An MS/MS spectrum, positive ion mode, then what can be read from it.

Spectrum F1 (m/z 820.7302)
top, above 60% of base peak: 820.7379 [C51H98NO6+ precursor] | high, 25-60%: 563.5002 [C36H67O4+] / 549.4856 [C35H65O4+] / 547.4677 | mid, 5-25%: 577.5187 [C37H69O4+] / 575.5018 [C37H67O4+] / 523.4730 [C33H63O4+] / 521.4580 [C33H61O4+] | low, below 5%: 603.5419 / 537.4880 [C34H65O4+] / 535.4592 / 519.4323 / 254.2834 [C17H36N+]
Annotation: C51H98NO6+; most likely C51H94O6 as [M+NH4]+. No structure assigned. Likely class: Glycerolipids. Estimated probability 0.95. It comes off at 640 s.

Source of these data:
Method: positive ion mode
Run type: pooled QC
Data set: Metabolomics Workbench ST000675 - GNPS - Effects of rosiglitazone treatment on lipid composition
Repository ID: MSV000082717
